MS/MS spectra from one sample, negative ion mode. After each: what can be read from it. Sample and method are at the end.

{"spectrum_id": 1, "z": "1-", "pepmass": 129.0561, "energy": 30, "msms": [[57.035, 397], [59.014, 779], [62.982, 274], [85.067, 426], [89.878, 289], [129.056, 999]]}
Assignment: Likely formula C6H10O3 ([M-H]-, ion C6H9O3-). tR 4.0 min.
Annotated peaks: 57.035: C3H5O-; 59.014: C2H3O2-; 85.067: C5H9O-; 129.056: C6H9O3- (precursor)
Structure candidates for C6H10O3 [M-H]-, most likely first: 4-Acetylbutyric acid, CC(=O)CCCC(=O)O 0.22; 3,4-dihydroxy-2,2-dimethylcyclobutan-1-one, CC1(C)C(=O)C(O)C1O 0.22; 6-hydroxyhexano-6-lactone, O=C1CCCCC(O)O1 0.07; something else 0.49

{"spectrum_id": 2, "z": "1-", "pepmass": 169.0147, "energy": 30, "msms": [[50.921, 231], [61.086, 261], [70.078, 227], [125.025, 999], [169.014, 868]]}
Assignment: The ion is C7H5O5-. tR 4.0 min.
Annotated peaks: 125.025: C6H5O3-; 169.014: C7H5O5- (precursor)

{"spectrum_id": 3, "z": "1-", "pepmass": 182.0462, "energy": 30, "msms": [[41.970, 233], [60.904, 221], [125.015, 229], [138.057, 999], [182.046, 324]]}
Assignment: Likely formula C8H9NO4 ([M-H]-, ion C8H8NO4-). tR 4.0 min.
Annotated peaks: 138.057: C7H8NO2-; 182.046: C8H8NO4- (precursor)
Structure candidates for C8H9NO4 [M-H]-, most likely first: Dihydroxyphenylglycine, NC(C(=O)O)c1cc(O)cc(O)c1 0.30; something else 0.70

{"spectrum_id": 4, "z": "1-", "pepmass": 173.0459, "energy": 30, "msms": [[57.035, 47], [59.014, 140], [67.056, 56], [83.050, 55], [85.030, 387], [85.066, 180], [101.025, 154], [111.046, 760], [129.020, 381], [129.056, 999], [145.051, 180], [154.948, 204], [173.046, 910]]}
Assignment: Level 3: related to the [M-H]- ion of 3-Hydroxyglutaric acid, O=C(O)CC(O)CC(=O)O, with +C2H2 (+26.0157 Da). Formula C7H10O5, [M-H]-. Treat the relationship as a lead only. tR 4.0 min.
Annotated peaks: 57.035: C3H5O-; 59.014: C2H3O2-; 67.056: C5H7-; 83.050: C5H7O-; 85.030: C4H5O2-; 85.066: C5H9O-; 101.025: C4H5O3-; 111.046: C6H7O2-; 129.020: C5H5O4-; 129.056: C6H9O3-; 173.046: C7H9O5- (precursor)

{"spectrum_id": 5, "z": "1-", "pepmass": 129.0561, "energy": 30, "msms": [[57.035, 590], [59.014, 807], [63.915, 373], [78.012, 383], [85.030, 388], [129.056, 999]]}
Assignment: Likely formula C6H10O3 ([M-H]-, ion C6H9O3-). tR 4.1 min.
Annotated peaks: 57.035: C3H5O-; 59.014: C2H3O2-; 85.030: C4H5O2-; 129.056: C6H9O3- (precursor)
Structure candidates for C6H10O3 [M-H]-, most likely first: 4-Acetylbutyric acid, CC(=O)CCCC(=O)O 0.24; Mevalolactone, CC1(O)CCOC(=O)C1 0.06; 3-hydroxy-3-methylpentanedial, CC(O)(CC=O)CC=O 0.05; something else 0.65

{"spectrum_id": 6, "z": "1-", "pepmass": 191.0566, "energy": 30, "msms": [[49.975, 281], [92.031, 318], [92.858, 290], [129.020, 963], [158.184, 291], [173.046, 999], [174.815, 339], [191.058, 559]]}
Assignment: The ion is C7H11O6-. tR 4.1 min.
Annotated peaks: 129.020: C5H5O4-; 173.046: C7H9O5-; 191.058: C7H11O6- (precursor)

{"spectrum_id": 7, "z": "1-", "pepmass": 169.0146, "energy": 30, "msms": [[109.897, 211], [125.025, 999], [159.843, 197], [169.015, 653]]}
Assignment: Likely formula C7H6O5 ([M-H]-, ion C7H5O5-). tR 4.1 min.
Annotated peaks: 125.025: C6H5O3-; 169.015: C7H5O5- (precursor)
Structure candidates for C7H6O5 [M-H]-, most likely first: Phloroglucinol carboxylic acid, O=C(O)c1c(O)cc(O)cc1O 0.30; Gallic acid, O=C(O)c1cc(O)c(O)c(O)c1 0.11; 5-hydroxy-2-methyl-4-oxopyran-3-carboxylic acid, Cc1occ(O)c(=O)c1C(=O)O 0.04; something else 0.55

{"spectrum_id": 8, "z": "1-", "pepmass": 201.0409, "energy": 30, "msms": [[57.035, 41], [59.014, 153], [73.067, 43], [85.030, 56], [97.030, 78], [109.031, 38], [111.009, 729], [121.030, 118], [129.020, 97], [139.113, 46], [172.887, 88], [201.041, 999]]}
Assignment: The ion is C8H9O6-. tR 4.1 min.
Annotated peaks: 57.035: C3H5O-; 59.014: C2H3O2-; 85.030: C4H5O2-; 97.030: C5H5O2-; 109.031: C6H5O2-; 111.009: C5H3O3-; 121.030: C7H5O2-; 129.020: C5H5O4-; 201.041: C8H9O6- (precursor)

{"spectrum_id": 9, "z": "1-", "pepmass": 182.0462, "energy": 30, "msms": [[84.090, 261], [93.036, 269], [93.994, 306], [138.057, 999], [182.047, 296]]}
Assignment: The ion is C8H8NO4-. tR 4.1 min.
Annotated peaks: 93.036: C6H5O-; 93.994: C4NO2-; 138.057: C7H8NO2-; 182.047: C8H8NO4- (precursor)

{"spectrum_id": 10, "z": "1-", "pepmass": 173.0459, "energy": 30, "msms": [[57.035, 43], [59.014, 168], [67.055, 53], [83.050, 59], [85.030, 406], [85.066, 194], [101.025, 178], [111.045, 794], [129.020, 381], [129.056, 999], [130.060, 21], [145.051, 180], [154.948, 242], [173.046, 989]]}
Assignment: The ion is C7H9O5-. tR 4.1 min.
Annotated peaks: 57.035: C3H5O-; 59.014: C2H3O2-; 67.055: C5H7-; 83.050: C5H7O-; 85.030: C4H5O2-; 85.066: C5H9O-; 101.025: C4H5O3-; 111.045: C6H7O2-; 129.020: C5H5O4-; 129.056: C6H9O3-; 145.051: C6H9O4-; 173.046: C7H9O5- (precursor)

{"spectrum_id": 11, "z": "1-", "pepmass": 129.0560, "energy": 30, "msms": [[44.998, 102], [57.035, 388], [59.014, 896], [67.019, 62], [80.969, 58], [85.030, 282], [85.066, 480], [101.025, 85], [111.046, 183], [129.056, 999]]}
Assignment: The ion is C6H9O3-. tR 4.1 min.
Annotated peaks: 44.998: CHO2-; 57.035: C3H5O-; 59.014: C2H3O2-; 67.019: C4H3O-; 85.030: C4H5O2-; 85.066: C5H9O-; 101.025: C4H5O3-; 111.046: C6H7O2-; 129.056: C6H9O3- (precursor)

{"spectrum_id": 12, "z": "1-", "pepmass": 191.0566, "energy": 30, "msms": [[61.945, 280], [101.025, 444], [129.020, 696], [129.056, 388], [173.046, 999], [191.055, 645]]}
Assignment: The ion is C7H11O6-. tR 4.2 min.
Annotated peaks: 101.025: C4H5O3-; 129.020: C5H5O4-; 129.056: C6H9O3-; 173.046: C7H9O5-; 191.055: C7H11O6- (precursor)

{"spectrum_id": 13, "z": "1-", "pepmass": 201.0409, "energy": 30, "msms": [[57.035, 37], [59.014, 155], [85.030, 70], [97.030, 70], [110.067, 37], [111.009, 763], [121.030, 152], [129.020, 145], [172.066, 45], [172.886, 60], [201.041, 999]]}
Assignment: The ion is C8H9O6-. tR 4.2 min.
Annotated peaks: 57.035: C3H5O-; 59.014: C2H3O2-; 85.030: C4H5O2-; 97.030: C5H5O2-; 111.009: C5H3O3-; 121.030: C7H5O2-; 129.020: C5H5O4-; 201.041: C8H9O6- (precursor)

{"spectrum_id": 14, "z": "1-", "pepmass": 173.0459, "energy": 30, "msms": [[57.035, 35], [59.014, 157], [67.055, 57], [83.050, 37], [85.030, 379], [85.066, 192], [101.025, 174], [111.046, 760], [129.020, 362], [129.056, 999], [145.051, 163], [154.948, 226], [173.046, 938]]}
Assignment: The ion is C7H9O5-. tR 4.2 min.
Annotated peaks: 59.014: C2H3O2-; 67.055: C5H7-; 85.030: C4H5O2-; 85.066: C5H9O-; 101.025: C4H5O3-; 111.046: C6H7O2-; 129.020: C5H5O4-; 129.056: C6H9O3-; 145.051: C6H9O4-; 173.046: C7H9O5- (precursor)

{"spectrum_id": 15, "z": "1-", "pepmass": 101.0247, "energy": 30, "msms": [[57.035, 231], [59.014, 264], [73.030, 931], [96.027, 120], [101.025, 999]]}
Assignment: The ion is C4H5O3-. tR 4.2 min.
Annotated peaks: 57.035: C3H5O-; 59.014: C2H3O2-; 73.030: C3H5O2-; 101.025: C4H5O3- (precursor)

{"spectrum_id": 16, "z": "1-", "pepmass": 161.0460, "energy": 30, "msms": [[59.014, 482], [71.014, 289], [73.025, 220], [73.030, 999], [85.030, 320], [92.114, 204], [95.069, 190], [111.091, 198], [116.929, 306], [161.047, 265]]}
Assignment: Likely formula C6H10O5 ([M-H]-, ion C6H9O5-). tR 4.2 min.
Annotated peaks: 59.014: C2H3O2-; 71.014: C3H3O2-; 73.030: C3H5O2-; 85.030: C4H5O2-; 161.047: C6H9O5- (precursor)
Structure candidates for C6H10O5 [M-H]-, most likely first: 1,6-anhydro-b-glucose, OC1C2COC(O2)C(O)C1O 0.34; O=CC(O)C1OCC(O)C1O 0.09; 3,6-anhydro-galactose, OC1OC2COC(C1O)C2O 0.07; something else 0.50

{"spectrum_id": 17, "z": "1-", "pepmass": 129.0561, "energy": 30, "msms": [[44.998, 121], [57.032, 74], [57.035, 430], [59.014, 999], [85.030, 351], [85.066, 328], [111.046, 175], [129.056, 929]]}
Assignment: The ion is C6H9O3-. tR 4.2 min.
Annotated peaks: 44.998: CHO2-; 57.035: C3H5O-; 59.014: C2H3O2-; 85.030: C4H5O2-; 85.066: C5H9O-; 111.046: C6H7O2-; 129.056: C6H9O3- (precursor)

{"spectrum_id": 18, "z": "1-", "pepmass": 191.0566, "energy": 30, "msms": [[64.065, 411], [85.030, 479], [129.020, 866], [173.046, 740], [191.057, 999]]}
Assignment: The ion is C7H11O6-. tR 4.2 min.
Annotated peaks: 85.030: C4H5O2-; 129.020: C5H5O4-; 173.046: C7H9O5-; 191.057: C7H11O6- (precursor)

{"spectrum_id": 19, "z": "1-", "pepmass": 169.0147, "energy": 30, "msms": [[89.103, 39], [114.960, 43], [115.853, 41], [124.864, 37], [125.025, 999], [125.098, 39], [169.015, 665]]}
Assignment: Likely formula C7H6O5 ([M-H]-, ion C7H5O5-). tR 4.2 min.
Annotated peaks: 125.025: C6H5O3-; 169.015: C7H5O5- (precursor)
Structure candidates for C7H6O5 [M-H]-, most likely first: Gallic acid, O=C(O)c1cc(O)c(O)c(O)c1 0.37; Phloroglucinol carboxylic acid, O=C(O)c1c(O)cc(O)cc1O 0.13; something else 0.50

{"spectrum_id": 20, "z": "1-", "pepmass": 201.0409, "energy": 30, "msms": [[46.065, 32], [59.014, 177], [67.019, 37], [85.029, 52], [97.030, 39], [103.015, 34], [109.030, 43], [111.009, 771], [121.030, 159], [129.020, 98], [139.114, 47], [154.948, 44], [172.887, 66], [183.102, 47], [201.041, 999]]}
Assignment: The ion is C8H9O6-. tR 4.2 min.
Annotated peaks: 59.014: C2H3O2-; 67.019: C4H3O-; 85.029: C4H5O2-; 97.030: C5H5O2-; 109.030: C6H5O2-; 111.009: C5H3O3-; 121.030: C7H5O2-; 129.020: C5H5O4-; 201.041: C8H9O6- (precursor)

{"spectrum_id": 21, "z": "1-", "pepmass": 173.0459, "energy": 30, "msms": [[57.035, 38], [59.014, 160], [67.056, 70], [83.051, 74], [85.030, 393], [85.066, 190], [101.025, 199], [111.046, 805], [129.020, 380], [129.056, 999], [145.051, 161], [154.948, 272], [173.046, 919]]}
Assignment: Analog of 3-Hydroxyglutaric acid (O=C(O)CC(O)CC(=O)O); mass difference +26.0157, +C2H2. So [M-H]- of C7H10O5. The formula is firmer than the structure. Possibly an in-source product of scan 18. tR 4.3 min.
Annotated peaks: 57.035: C3H5O-; 59.014: C2H3O2-; 67.056: C5H7-; 83.051: C5H7O-; 85.030: C4H5O2-; 101.025: C4H5O3-; 111.046: C6H7O2-; 129.020: C5H5O4-; 129.056: C6H9O3-; 173.046: C7H9O5- (precursor)

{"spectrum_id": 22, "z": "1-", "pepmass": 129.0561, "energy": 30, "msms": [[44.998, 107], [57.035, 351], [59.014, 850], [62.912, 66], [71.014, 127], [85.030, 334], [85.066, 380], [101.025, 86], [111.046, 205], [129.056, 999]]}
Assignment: The ion is C6H9O3-. tR 4.3 min.
Annotated peaks: 44.998: CHO2-; 57.035: C3H5O-; 59.014: C2H3O2-; 71.014: C3H3O2-; 85.030: C4H5O2-; 85.066: C5H9O-; 101.025: C4H5O3-; 111.046: C6H7O2-; 129.056: C6H9O3- (precursor)

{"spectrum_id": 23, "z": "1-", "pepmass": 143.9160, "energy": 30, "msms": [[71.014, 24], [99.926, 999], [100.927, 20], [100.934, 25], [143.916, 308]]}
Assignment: Unassigned. tR 4.3 min.

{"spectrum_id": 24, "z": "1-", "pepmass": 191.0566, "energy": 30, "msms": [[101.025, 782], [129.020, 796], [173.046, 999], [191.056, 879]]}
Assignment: The ion is C7H11O6-. tR 4.3 min.
Annotated peaks: 101.025: C4H5O3-; 129.020: C5H5O4-; 173.046: C7H9O5-; 191.056: C7H11O6- (precursor)

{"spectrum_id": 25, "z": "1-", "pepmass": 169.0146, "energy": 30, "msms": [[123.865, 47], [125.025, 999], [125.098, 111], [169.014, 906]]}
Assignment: Likely formula C7H6O5 ([M-H]-, ion C7H5O5-). tR 4.3 min.
Annotated peaks: 125.025: C6H5O3-; 169.014: C7H5O5- (precursor)
Structure candidates for C7H6O5 [M-H]-, most likely first: Phloroglucinol carboxylic acid, O=C(O)c1c(O)cc(O)cc1O 0.30; Gallic acid, O=C(O)c1cc(O)c(O)c(O)c1 0.12; something else 0.58

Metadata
Mass spectrometer: Thermo Orbitrap Exploris 120
Study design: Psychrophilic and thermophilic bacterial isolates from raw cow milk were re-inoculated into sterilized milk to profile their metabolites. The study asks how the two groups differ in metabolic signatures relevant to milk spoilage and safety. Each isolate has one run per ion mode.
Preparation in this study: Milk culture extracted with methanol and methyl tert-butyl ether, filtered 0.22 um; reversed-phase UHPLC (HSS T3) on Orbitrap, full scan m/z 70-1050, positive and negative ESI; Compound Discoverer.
Material: sterilized milk culture
Method: negative ion mode
Strain: isolate GR1
Group: thermophile
Treatment: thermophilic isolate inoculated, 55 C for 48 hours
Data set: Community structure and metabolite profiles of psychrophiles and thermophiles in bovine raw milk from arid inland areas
